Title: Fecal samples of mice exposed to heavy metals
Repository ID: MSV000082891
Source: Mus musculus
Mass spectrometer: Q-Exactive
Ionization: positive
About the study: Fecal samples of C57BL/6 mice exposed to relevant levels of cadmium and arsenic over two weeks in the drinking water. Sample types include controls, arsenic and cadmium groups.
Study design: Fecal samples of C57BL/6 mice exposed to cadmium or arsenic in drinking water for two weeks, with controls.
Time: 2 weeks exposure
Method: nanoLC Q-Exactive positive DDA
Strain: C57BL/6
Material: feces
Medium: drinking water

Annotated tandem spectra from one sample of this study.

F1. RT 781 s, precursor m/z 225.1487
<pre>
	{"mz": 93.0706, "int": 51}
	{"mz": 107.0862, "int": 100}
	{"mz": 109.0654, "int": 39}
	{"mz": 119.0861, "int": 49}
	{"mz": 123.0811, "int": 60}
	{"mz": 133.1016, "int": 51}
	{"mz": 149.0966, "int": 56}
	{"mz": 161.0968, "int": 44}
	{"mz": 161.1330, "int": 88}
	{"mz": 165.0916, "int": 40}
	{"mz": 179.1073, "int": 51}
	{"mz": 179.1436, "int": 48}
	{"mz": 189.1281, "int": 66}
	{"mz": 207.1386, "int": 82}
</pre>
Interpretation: C13H21O3+; most likely C13H20O3 as [M+H]+. No structure assigned.
Assigned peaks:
207.1386 = C13H19O2+ (loss of H2O)
189.1281 = C13H17O+ (loss of 2 H2O)
179.1436 = C12H19O+ (loss of CH2O2)
179.1073 = C11H15O2+ (loss of C2H6O)
165.0916 = C10H13O2+ (loss of C3H8O)
161.1330 = C12H17+ (loss of CH2O2 + H2O)
161.0968 = C11H13O+ (loss of C2H8O2)
149.0966 = C10H13O+ (loss of C3H8O2)
133.1016 = C10H13+ (loss of C3H8O3)
123.0811 = C8H11O+
119.0861 = C9H11+
109.0654 = C7H9O+
107.0862 = C8H11+
93.0706 = C7H9+

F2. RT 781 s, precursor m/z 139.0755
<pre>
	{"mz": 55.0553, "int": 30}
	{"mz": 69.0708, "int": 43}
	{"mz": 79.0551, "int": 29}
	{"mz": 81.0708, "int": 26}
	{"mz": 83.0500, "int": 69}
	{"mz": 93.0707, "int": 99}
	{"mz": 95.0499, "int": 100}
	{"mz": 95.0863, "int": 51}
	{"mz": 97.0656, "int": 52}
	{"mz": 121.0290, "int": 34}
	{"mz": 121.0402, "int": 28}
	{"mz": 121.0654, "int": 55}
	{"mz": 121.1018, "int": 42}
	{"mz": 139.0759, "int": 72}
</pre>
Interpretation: Ion formula C8H11O2+; adduct and structure open.
Assigned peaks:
139.0759 = C8H11O2+ precursor
121.0654 = C8H9O+ (loss of H2O)
97.0656 = C6H9O+ (loss of C2H2O)
95.0863 = C7H11+ (loss of CO2)
95.0499 = C6H7O+ (loss of C2H4O)
93.0707 = C7H9+ (loss of CH2O2)
83.0500 = C5H7O+ (loss of C3H4O)
81.0708 = C6H9+ (loss of C2H2O2)
79.0551 = C6H7+ (loss of C2H4O2)
69.0708 = C5H9+ (loss of C3H2O2)
55.0553 = C4H7+ (loss of C4H4O2)

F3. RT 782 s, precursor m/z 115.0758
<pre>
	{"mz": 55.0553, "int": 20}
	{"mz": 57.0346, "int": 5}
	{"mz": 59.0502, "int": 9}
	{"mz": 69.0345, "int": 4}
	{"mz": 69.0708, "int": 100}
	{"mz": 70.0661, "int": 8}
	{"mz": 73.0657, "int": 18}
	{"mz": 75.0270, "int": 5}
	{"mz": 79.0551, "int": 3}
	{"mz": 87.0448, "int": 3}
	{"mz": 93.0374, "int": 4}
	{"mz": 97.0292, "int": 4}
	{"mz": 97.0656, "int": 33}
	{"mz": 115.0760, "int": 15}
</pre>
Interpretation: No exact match. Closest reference: Mevalolactone, CC1(O)CCOC(=O)C1 ([M+H]+ 131.0703), shifted by -15.9949 (-O). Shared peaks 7, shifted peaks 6. So [M+H]+ of C6H10O2. Likely change: one oxygen fewer (a deoxy form). The formula is firmer than the structure.
Assigned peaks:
115.0760 = C6H11O2+ precursor
97.0656 = C6H9O+ (loss of H2O)
87.0448 = C4H7O2+ (loss of C2H4)
79.0551 = C6H7+ (loss of 2 H2O)
73.0657 = C4H9O+ (loss of C2H2O)
69.0708 = C5H9+ (loss of CH2O2)
69.0345 = C4H5O+ (loss of C2H6O)
59.0502 = C3H7O+ (loss of C3H4O)
55.0553 = C4H7+ (loss of C2H4O2)

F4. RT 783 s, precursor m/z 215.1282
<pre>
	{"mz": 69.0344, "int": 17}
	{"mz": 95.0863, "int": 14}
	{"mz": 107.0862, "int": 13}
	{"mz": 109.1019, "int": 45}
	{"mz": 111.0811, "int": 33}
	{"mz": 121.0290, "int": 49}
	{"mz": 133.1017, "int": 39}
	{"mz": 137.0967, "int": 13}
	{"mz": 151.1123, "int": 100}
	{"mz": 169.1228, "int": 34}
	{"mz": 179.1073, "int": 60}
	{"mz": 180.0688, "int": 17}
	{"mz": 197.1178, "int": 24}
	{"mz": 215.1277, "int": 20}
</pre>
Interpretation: C11H19O4+; most likely C11H18O4 as [M+H]+. No structure assigned.
Assigned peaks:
215.1277 = C11H19O4+ precursor
197.1178 = C11H17O3+ (loss of H2O)
179.1073 = C11H15O2+ (loss of 2 H2O)
169.1228 = C10H17O2+ (loss of CH2O2)
151.1123 = C10H15O+ (loss of CH2O2 + H2O)
137.0967 = C9H13O+ (loss of C2H6O3)
133.1017 = C10H13+ (loss of CH6O4)
111.0811 = C7H11O+
109.1019 = C8H13+
107.0862 = C8H11+
95.0863 = C7H11+
69.0344 = C4H5O+

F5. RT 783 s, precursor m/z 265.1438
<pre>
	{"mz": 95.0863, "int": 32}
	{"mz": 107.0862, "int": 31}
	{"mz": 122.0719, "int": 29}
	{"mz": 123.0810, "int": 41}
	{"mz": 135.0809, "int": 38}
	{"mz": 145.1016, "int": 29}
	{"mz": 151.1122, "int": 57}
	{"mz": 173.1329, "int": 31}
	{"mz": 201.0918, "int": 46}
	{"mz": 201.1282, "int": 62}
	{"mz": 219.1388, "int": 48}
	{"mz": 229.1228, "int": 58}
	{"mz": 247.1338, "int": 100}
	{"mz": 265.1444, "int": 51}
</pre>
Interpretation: Ion formula C15H21O4+; adduct and structure open.
Assigned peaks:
265.1444 = C15H21O4+ precursor
247.1338 = C15H19O3+ (loss of H2O)
229.1228 = C15H17O2+ (loss of 2 H2O)
219.1388 = C14H19O2+ (loss of CH2O2)
201.1282 = C14H17O+ (loss of CH2O2 + H2O)
201.0918 = C13H13O2+ (loss of C2H8O2)
173.1329 = C13H17+ (loss of C2H4O4)
151.1122 = C10H15O+
145.1016 = C11H13+
135.0809 = C9H11O+
123.0810 = C8H11O+
107.0862 = C8H11+
95.0863 = C7H11+

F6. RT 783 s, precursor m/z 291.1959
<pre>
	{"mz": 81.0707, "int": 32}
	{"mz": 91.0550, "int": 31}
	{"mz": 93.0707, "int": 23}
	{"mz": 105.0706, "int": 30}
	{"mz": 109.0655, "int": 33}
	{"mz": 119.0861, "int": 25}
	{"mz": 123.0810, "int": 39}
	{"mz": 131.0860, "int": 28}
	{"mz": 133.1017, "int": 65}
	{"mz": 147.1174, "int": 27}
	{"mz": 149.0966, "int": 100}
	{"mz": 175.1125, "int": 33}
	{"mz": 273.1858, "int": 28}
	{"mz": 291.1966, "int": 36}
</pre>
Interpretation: Ion formula C18H27O3+; adduct and structure open.
Assigned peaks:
291.1966 = C18H27O3+ precursor
273.1858 = C18H25O2+ (loss of H2O)
175.1125 = C12H15O+
149.0966 = C10H13O+
147.1174 = C11H15+
133.1017 = C10H13+
131.0860 = C10H11+
123.0810 = C8H11O+
119.0861 = C9H11+
109.0655 = C7H9O+
105.0706 = C8H9+
93.0707 = C7H9+
91.0550 = C7H7+
81.0707 = C6H9+

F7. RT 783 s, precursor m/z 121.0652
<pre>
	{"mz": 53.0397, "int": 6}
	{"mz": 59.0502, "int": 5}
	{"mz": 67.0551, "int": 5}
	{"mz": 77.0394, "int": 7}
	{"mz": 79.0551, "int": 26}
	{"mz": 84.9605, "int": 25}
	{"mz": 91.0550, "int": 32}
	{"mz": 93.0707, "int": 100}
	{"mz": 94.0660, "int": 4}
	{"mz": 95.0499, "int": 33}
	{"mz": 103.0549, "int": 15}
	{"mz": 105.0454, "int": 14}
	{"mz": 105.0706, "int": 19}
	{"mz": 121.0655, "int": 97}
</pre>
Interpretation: Ion formula C8H9O+; adduct and structure open.
Assigned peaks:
121.0655 = C8H9O+ precursor
103.0549 = C8H7+ (loss of H2O)
95.0499 = C6H7O+ (loss of C2H2)
93.0707 = C7H9+ (loss of CO)
91.0550 = C7H7+ (loss of CH2O)
79.0551 = C6H7+ (loss of C2H2O)
77.0394 = C6H5+ (loss of C2H4O)
67.0551 = C5H7+ (loss of C3H2O)
53.0397 = C4H5+ (loss of C4H4O)

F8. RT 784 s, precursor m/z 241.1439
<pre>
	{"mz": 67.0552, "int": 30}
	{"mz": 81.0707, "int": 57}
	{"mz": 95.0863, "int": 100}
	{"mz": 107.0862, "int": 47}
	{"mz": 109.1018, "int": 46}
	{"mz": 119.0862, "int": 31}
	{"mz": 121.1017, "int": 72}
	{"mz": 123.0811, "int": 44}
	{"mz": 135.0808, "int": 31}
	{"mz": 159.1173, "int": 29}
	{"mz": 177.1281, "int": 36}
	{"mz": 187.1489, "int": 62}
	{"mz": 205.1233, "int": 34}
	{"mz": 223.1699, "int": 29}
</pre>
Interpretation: Ion formula C13H21O4+; adduct and structure open.
Assigned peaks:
205.1233 = C13H17O2+ (loss of 2 H2O)
177.1281 = C12H17O+ (loss of CH2O2 + H2O)
159.1173 = C12H15+ (loss of CH6O4)
135.0808 = C9H11O+
123.0811 = C8H11O+
121.1017 = C9H13+
119.0862 = C9H11+
109.1018 = C8H13+
107.0862 = C8H11+
95.0863 = C7H11+
81.0707 = C6H9+
67.0552 = C5H7+
